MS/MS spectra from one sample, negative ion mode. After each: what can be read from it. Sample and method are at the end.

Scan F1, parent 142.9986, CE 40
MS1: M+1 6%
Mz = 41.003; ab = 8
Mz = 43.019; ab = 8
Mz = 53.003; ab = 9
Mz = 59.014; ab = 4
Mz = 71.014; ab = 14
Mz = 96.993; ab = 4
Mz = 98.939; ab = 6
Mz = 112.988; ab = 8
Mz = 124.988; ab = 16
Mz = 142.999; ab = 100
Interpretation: Composition C5H3O5-; not identified further. (p = 1.00). Elutes at 65 s.
Peak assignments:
- m/z 41.003 C2HO-
- m/z 43.019 C2H3O- (loss of C3O4)
- m/z 53.003 C3HO- (loss of C2H2O4)
- m/z 59.014 C2H3O2- (loss of C3O3)
- m/z 71.014 C3H3O2- (loss of C2O3)
- m/z 96.993 C4HO3- (loss of CH2O2)
- m/z 112.988 C4HO4- (loss of CH2O)
- m/z 142.999 precursor

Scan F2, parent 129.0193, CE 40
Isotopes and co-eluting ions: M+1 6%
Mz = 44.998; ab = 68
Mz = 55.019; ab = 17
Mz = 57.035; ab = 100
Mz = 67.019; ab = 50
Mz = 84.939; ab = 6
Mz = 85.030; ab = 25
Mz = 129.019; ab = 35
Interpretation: Composition C5H5O4-; not identified further. (p = 1.00). Elutes at 65 s.
Peak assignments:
- m/z 44.998 CHO2- (loss of C4H4O2)
- m/z 55.019 C3H3O- (loss of C2H2O3)
- m/z 57.035 C3H5O- (loss of C2O3)
- m/z 67.019 C4H3O- (loss of CH2O3)
- m/z 85.030 C4H5O2- (loss of CO2)
- m/z 129.019 precursor

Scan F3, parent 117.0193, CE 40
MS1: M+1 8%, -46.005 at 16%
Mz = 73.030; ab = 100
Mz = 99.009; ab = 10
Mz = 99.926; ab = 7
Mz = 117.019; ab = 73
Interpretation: Composition C4H5O4-; not identified further. (p = 1.00). Elutes at 66 s.
Peak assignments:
- m/z 73.030 C3H5O2- (loss of CO2)
- m/z 99.009 C4H3O3- (loss of H2O)
- m/z 117.019 precursor

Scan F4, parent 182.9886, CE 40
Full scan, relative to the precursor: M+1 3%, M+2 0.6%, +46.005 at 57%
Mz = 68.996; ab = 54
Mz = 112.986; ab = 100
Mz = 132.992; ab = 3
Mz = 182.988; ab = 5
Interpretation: Composition C3HF6O2-; not identified further. (p = 0.95). Elutes at 67 s.
Peak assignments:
- m/z 68.996 CF3-
- m/z 112.986 C2F3O2- (loss of CHF3)
- m/z 182.988 precursor

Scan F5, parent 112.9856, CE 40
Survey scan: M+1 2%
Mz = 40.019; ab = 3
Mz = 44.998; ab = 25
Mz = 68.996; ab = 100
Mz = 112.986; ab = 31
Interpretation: Composition C2F3O2-; not identified further. Possibly formed in the source. (p = 0.98). Elutes at 67 s.
Peak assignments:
- m/z 68.996 CF3- (loss of CO2)
- m/z 112.986 precursor

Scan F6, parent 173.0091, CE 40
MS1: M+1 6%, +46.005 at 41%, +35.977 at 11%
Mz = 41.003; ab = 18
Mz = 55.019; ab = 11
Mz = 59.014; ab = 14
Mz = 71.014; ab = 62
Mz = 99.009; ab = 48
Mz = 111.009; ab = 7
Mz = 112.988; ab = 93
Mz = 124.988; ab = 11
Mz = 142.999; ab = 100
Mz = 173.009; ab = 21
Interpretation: Neutral formula C6H6O6 ([M-H]-); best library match Dehydroascorbic acid, SMILES O=C1OC(C(O)CO)C(=O)C1=O. Elutes at 68 s.
Peak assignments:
- m/z 55.019 C3H3O-
- m/z 59.014 C2H3O2- acetate or sugar cross-ring ion
- m/z 71.014 C3H3O2-
- m/z 99.009 C4H3O3- (loss of C2H2O3)
- m/z 111.009 C5H3O3- (loss of CH2O3)
- m/z 112.988 C4HO4- (piece *C1OC(=O)C(=O)C1=O)
- m/z 142.999 C5H3O5- (loss of CH2O)
- m/z 173.009 precursor

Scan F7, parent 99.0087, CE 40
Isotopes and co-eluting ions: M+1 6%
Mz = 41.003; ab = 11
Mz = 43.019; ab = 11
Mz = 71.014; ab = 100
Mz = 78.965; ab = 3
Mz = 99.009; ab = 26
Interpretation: Composition C4H3O3-; not identified further. Possibly formed in the source. (p = 1.00). Elutes at 68 s.
Peak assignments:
- m/z 41.003 C2HO- (loss of C2H2O2)
- m/z 43.019 C2H3O- (loss of C2O2)
- m/z 71.014 C3H3O2- (loss of CO)
- m/z 99.009 precursor

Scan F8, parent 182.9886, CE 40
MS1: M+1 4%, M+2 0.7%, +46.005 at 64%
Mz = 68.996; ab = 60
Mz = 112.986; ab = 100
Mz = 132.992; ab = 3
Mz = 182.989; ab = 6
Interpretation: Composition C3HF6O2-; not identified further. (p = 0.92). Elutes at 71 s.
Peak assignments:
- m/z 68.996 CF3-
- m/z 112.986 C2F3O2- (loss of CHF3)
- m/z 182.989 precursor

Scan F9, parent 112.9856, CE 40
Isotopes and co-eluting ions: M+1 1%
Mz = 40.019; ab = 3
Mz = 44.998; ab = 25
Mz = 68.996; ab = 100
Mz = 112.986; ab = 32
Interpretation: Composition C2F3O2-; not identified further. Likely class: Carboxylic acids and derivatives. Possibly formed in the source. (p = 1.00). Elutes at 71 s.
Peak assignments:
- m/z 68.996 CF3- (loss of CO2)
- m/z 112.986 precursor

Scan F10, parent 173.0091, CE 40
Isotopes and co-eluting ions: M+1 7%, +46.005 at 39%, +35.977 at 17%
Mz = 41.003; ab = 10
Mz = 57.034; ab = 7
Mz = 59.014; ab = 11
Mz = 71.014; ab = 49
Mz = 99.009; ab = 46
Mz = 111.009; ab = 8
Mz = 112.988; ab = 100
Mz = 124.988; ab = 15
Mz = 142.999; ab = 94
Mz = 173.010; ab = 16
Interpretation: [M-H]- of Dehydroascorbic acid (C6H6O6); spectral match. O=C1OC(C(O)CO)C(=O)C1=O. Elutes at 72 s.
Peak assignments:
- m/z 57.034 C3H5O-
- m/z 59.014 C2H3O2- acetate or sugar cross-ring ion
- m/z 71.014 C3H3O2-
- m/z 99.009 C4H3O3- (loss of C2H2O3)
- m/z 111.009 C5H3O3- (loss of CH2O3)
- m/z 112.988 C4HO4- (piece *C1OC(=O)C(=O)C1=O)
- m/z 142.999 C5H3O5- (loss of CH2O)
- m/z 173.010 precursor

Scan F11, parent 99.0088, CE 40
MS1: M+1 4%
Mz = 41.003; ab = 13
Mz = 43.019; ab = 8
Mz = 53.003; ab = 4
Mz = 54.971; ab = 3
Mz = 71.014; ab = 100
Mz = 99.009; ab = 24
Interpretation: Composition C4H3O3-; not identified further. (p = 1.00). Elutes at 72 s.
Peak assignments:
- m/z 41.003 C2HO- (loss of C2H2O2)
- m/z 43.019 C2H3O- (loss of C2O2)
- m/z 53.003 C3HO- (loss of CH2O2)
- m/z 71.014 C3H3O2- (loss of CO)
- m/z 99.009 precursor

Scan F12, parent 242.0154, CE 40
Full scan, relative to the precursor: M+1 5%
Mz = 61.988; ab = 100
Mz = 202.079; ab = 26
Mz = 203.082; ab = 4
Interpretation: Unassigned. Elutes at 72 s.

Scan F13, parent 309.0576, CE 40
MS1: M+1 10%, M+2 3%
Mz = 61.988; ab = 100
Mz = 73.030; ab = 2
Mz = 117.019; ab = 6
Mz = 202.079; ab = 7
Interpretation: Precursor ion composition C9H13N2O10-; no structure assigned. Elutes at 73 s.
Peak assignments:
- m/z 117.019 C4H5O4-

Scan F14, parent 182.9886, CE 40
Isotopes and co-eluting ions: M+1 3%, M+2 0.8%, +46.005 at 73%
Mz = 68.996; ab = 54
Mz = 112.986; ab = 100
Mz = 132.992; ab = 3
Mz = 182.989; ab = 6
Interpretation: Composition C3HF6O2-; not identified further. (p = 0.97). Elutes at 74 s.
Peak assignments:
- m/z 68.996 CF3-
- m/z 112.986 C2F3O2- (loss of CHF3)
- m/z 182.989 precursor

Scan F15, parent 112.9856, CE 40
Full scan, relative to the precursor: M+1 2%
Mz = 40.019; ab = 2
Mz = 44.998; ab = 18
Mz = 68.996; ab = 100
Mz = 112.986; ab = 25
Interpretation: Composition C2F3O2-; not identified further. Likely class: Carboxylic acids and derivatives. Possibly formed in the source. (p = 1.00). Elutes at 74 s.
Peak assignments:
- m/z 68.996 CF3- (loss of CO2)
- m/z 112.986 precursor

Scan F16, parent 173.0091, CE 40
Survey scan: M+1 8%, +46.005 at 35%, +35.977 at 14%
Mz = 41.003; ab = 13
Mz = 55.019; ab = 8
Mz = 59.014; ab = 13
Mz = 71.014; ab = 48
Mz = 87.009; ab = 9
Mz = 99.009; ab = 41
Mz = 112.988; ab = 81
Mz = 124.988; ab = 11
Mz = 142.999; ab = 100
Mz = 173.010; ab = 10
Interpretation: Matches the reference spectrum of Dehydroascorbic acid. Formula C6H6O6, ion [M-H]-, structure C1(=O)OC(C(O)CO)C(=O)C1=O. Elutes at 75 s.
Peak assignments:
- m/z 55.019 C3H3O-
- m/z 59.014 C2H3O2- acetate or sugar cross-ring ion
- m/z 71.014 C3H3O2-
- m/z 87.009 C3H3O3- (loss of C3H2O3)
- m/z 99.009 C4H3O3- (loss of C2H2O3)
- m/z 112.988 C4HO4- (piece *C1OC(=O)C(=O)C1=O)
- m/z 142.999 C5H3O5- (loss of CH2O)
- m/z 173.010 precursor

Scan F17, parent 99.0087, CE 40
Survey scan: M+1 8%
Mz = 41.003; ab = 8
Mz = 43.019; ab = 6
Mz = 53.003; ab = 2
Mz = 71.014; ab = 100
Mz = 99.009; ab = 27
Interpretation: Composition C4H3O3-; not identified further. (p = 1.00). Elutes at 75 s.
Peak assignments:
- m/z 41.003 C2HO- (loss of C2H2O2)
- m/z 43.019 C2H3O- (loss of C2O2)
- m/z 71.014 C3H3O2- (loss of CO)
- m/z 99.009 precursor

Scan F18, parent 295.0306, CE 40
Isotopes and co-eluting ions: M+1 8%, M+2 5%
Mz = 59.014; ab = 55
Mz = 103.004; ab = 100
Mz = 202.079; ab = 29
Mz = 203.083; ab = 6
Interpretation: Formula C9H12O11 ([M-H]-), rings plus double bonds: 4. No structure assigned. Elutes at 76 s.
Peak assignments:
- m/z 59.014 C2H3O2-
- m/z 103.004 C3H3O4-

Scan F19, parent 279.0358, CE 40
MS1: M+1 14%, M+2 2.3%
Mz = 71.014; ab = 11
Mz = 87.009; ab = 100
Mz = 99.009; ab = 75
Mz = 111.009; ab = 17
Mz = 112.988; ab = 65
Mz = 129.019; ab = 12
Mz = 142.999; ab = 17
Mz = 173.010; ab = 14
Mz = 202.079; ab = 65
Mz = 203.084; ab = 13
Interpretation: Ion formula probably C9H11O10-. Another ion of the same compound would help confirm this. (p = 0.85). Elutes at 77 s.
Peak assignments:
- m/z 71.014 C3H3O2-
- m/z 87.009 C3H3O3-
- m/z 99.009 C4H3O3-
- m/z 111.009 C5H3O3-
- m/z 112.988 C4HO4-
- m/z 129.019 C5H5O4-
- m/z 142.999 C5H3O5-
- m/z 173.010 C6H5O6-

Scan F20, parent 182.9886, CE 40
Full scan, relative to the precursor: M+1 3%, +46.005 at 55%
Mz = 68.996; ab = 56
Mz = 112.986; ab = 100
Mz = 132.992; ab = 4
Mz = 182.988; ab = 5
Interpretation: Composition C3HF6O2-; not identified further. (p = 0.92). Elutes at 77 s.
Peak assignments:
- m/z 68.996 CF3-
- m/z 112.986 C2F3O2- (loss of CHF3)
- m/z 182.988 precursor

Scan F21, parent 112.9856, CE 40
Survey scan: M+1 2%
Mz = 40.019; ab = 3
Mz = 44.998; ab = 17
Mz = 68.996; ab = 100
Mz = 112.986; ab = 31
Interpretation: Composition C2F3O2-; not identified further. Possibly formed in the source. (p = 1.00). Elutes at 78 s.
Peak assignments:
- m/z 68.996 CF3- (loss of CO2)
- m/z 112.986 precursor

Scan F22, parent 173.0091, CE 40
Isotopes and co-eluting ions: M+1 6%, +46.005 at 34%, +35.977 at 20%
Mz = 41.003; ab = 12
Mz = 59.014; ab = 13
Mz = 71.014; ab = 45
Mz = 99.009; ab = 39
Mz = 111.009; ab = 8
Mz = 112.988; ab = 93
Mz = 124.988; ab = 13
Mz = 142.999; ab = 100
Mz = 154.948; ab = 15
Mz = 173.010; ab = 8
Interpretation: C6H6O6, seen as [M-H]-. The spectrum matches Dehydroascorbic acid, O=C1OC(C(O)CO)C(=O)C1=O (MSI level 2). Elutes at 80 s.
Peak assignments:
- m/z 59.014 C2H3O2- acetate or sugar cross-ring ion
- m/z 71.014 C3H3O2-
- m/z 99.009 C4H3O3- (loss of C2H2O3)
- m/z 111.009 C5H3O3- (loss of CH2O3)
- m/z 112.988 C4HO4- (piece *C1OC(=O)C(=O)C1=O)
- m/z 142.999 C5H3O5- (loss of CH2O)
- m/z 173.010 precursor

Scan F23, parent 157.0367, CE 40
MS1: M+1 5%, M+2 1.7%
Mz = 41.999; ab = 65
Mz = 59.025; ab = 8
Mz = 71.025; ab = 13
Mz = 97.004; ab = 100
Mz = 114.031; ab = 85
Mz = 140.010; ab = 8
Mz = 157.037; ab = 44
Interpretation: [M-H]-, C4H6N4O3, NC(=O)NC1NC(=O)NC1=O, Allantoin [level 2]. Elutes at 81 s.
Peak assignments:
- m/z 41.999 CNO- cyanate
- m/z 71.025 C2H3N2O- (loss of C2H2N2O2)
- m/z 97.004 C3HN2O2- (loss of CH4N2O)
- m/z 114.031 C3H4N3O2- (loss of HNCO)
- m/z 140.010 C4H2N3O3- (loss of NH3)
- m/z 157.037 precursor

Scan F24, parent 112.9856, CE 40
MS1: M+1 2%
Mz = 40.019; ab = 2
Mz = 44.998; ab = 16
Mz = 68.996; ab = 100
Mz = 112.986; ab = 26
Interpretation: Composition C2F3O2-; not identified further. Possibly formed in the source. (p = 1.00). Elutes at 81 s.
Peak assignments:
- m/z 68.996 CF3- (loss of CO2)
- m/z 112.986 precursor

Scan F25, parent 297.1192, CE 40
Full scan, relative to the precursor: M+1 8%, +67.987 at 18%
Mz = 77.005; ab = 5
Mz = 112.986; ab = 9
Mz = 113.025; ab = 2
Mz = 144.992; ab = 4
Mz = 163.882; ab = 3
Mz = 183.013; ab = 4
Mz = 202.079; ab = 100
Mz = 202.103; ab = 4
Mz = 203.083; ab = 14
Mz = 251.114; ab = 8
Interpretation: No annotation. Elutes at 82 s.

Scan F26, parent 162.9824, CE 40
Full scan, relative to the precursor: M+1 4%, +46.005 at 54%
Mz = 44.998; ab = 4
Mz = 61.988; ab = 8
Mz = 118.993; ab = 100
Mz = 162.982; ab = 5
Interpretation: C3HF5O2, seen as [M-H]-; assigned to PFPrA, O=C(O)C(F)(F)C(F)(F)F. (p = 0.93). Elutes at 82 s.
Possible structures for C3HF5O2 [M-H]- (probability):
- PFPrA, O=C(O)C(F)(F)C(F)(F)F, p=0.93
- not listed, p=0.07
Peak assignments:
- m/z 118.993 C2F5- (loss of CO2)
- m/z 162.982 precursor

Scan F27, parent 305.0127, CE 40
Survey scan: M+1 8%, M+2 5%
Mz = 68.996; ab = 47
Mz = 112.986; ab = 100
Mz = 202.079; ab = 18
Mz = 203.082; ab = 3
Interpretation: Composition C8H8F3O9-; not identified further. Another ion of the same compound would help confirm this. (p = 0.95). Elutes at 83 s.
Peak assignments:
- m/z 68.996 CF3-
- m/z 112.986 C2F3O2-

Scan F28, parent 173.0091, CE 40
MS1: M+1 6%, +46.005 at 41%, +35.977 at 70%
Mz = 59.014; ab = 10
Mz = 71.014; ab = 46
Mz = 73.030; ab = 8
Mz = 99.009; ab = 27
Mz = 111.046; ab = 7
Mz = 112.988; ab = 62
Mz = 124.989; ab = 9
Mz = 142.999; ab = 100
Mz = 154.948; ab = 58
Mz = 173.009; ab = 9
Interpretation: Composition C6H5O6-; not identified further. (p = 1.00). Elutes at 84 s.
Peak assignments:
- m/z 59.014 C2H3O2-
- m/z 71.014 C3H3O2-
- m/z 73.030 C3H5O2- (loss of C3O4)
- m/z 99.009 C4H3O3- (loss of C2H2O3)
- m/z 112.988 C4HO4- (loss of C2H4O2)
- m/z 142.999 C5H3O5- (loss of CH2O)
- m/z 173.009 precursor

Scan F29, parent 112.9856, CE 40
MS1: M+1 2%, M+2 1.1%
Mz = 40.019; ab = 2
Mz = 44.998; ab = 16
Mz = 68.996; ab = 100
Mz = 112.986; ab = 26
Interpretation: Composition C2F3O2-; not identified further. Possibly formed in the source. (p = 1.00). Elutes at 84 s.
Peak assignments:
- m/z 68.996 CF3- (loss of CO2)
- m/z 112.986 precursor

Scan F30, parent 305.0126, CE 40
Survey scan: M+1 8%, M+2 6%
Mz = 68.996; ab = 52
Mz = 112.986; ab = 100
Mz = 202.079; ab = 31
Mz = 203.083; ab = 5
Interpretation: Composition C8H8F3O9-; not identified further. Another ion of the same compound would help confirm this. (p = 0.96). Elutes at 87 s.
Peak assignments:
- m/z 68.996 CF3-
- m/z 112.986 C2F3O2-

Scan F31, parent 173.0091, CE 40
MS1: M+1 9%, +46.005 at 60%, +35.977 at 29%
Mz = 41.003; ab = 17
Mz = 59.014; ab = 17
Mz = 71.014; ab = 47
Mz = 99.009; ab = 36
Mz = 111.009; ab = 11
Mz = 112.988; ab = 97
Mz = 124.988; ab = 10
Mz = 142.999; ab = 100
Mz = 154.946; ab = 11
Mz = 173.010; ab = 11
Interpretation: [M-H]- of C6H6O6. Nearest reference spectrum Dehydroascorbic acid, O=C1OC(C(O)CO)C(=O)C1=O; the fit is partial, so an isomer is as likely. Elutes at 87 s.
Peak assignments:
- m/z 59.014 C2H3O2-
- m/z 71.014 C3H3O2-
- m/z 99.009 C4H3O3- (loss of C2H2O3)
- m/z 111.009 C5H3O3- (loss of CH2O3)
- m/z 112.988 C4HO4- (loss of C2H4O2)
- m/z 142.999 C5H3O5- (loss of CH2O)
- m/z 173.010 precursor

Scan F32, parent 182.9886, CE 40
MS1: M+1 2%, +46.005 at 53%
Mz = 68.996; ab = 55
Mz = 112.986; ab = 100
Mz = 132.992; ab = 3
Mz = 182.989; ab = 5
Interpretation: Composition C3HF6O2-; not identified further. (p = 0.96). Elutes at 87 s.
Peak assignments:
- m/z 68.996 CF3-
- m/z 112.986 C2F3O2- (loss of CHF3)
- m/z 182.989 precursor

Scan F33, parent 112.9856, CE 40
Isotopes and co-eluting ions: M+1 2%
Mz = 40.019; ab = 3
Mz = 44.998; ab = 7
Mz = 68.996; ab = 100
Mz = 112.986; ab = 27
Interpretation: Composition C2F3O2-; not identified further. Possibly formed in the source. (p = 1.00). Elutes at 88 s.
Peak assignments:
- m/z 68.996 CF3- (loss of CO2)
- m/z 112.986 precursor

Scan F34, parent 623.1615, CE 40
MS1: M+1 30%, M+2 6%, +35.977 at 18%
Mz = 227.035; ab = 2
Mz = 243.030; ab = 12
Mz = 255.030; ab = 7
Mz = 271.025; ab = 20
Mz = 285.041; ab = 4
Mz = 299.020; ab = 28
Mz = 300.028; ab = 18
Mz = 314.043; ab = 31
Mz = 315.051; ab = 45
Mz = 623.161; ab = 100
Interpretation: isorhamnetin-3-O-rutinoside, C28H32O16, [M-H]-, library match (level 2). SMILES COc1cc(-c2oc3cc(O)cc(O)c3c(=O)c2OC2OC(COC3OC(C)C(O)C(O)C3O)C(O)C(O)C2O)ccc1O Regioisomers cannot be ruled out by MS2. Elutes at 88 s.
Peak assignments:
- m/z 227.035 C13H7O4-
- m/z 243.030 C13H7O5-
- m/z 285.041 C15H9O6-
- m/z 300.028 C15H8O7-•
- m/z 314.043 C16H10O7-•
- m/z 315.051 C16H11O7-
- m/z 623.161 precursor

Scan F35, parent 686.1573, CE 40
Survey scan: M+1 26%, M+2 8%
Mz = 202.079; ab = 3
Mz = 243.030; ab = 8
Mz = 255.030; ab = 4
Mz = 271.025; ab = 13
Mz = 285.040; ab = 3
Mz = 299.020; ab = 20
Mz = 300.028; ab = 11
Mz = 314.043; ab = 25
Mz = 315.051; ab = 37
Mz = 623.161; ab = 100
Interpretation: Level 4: C28H33NO19 | [M-H]-. Elutes at 89 s.
Peak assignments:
- m/z 243.030 C13H7O5-
- m/z 300.028 C15H8O7-•
- m/z 314.043 C16H10O7-•
- m/z 315.051 C16H11O7-

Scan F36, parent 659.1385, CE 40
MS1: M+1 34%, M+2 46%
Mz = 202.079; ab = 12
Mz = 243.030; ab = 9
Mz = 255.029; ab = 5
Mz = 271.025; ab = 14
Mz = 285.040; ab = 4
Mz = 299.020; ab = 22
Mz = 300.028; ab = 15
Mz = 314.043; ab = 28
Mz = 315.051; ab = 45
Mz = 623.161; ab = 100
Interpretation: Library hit: isorhamnetin-3-O-rutinoside; C28H32O16; [M+Cl]-; COc1cc(-c2oc3cc(O)cc(O)c3c(=O)c2OC2OC(COC3OC(C)C(O)C(O)C3O)C(O)C(O)C2O)ccc1O. Stereochemistry is not determined. Elutes at 90 s.
Peak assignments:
- m/z 243.030 C13H7O5-
- m/z 285.040 C15H9O6-
- m/z 300.028 C15H8O7-•
- m/z 314.043 C16H10O7-•
- m/z 315.051 C16H11O7-
- m/z 623.161 C28H31O16- (loss of HCl)

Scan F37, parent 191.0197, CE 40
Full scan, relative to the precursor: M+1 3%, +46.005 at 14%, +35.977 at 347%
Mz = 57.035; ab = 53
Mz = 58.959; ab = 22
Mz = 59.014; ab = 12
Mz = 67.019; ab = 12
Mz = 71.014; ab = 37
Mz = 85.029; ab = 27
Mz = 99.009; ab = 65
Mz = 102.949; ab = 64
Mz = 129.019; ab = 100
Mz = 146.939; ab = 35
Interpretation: Composition C6H7O7-; not identified further. (p = 0.98). Elutes at 90 s.
Possible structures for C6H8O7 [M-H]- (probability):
- Citric acid, O=C(O)CC(O)(CC(=O)O)C(=O)O, p=0.42
- Isocitric acid, O=C(O)CC(C(=O)O)C(O)C(=O)O, p=0.06
- Glucaro-1,4-lactone, O=C1OC(C(O)C(=O)O)C(O)C1O, p=0.06
- not listed, p=0.46
Peak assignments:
- m/z 57.035 C3H5O-
- m/z 59.014 C2H3O2-
- m/z 67.019 C4H3O-
- m/z 71.014 C3H3O2-
- m/z 85.029 C4H5O2-
- m/z 99.009 C4H3O3- (loss of C2H4O4)
- m/z 129.019 C5H5O4- (loss of CH2O3)

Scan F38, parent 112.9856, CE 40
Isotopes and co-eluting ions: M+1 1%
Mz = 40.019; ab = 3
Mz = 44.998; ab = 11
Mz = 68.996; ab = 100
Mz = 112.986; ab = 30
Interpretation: Composition C2F3O2-; not identified further. Likely class: Carboxylic acids and derivatives. Possibly formed in the source. (p = 1.00). Elutes at 91 s.
Peak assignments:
- m/z 68.996 CF3- (loss of CO2)
- m/z 112.986 precursor

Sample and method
MS platform: Thermo Orbitrap Exploris 240
Preparation in this study: Frozen ground tissue extracted with biphasic MTBE/water/acetonitrile; aqueous phase analysed by HILIC ( BEH) on Orbitrap Exploris 240, negative mode; MS/MS on pooled samples.
Run type: pooled QC
Sample: tissue factor: Pooled Sample; material: Plant; treatment factor: No Treatment; chromatography: HILIC; Acquity BEH (50 mm length × 2.1 mm i.d. 1.7 µm particle size)
Study: Untargeted analysis of Gastrolobium bilobum
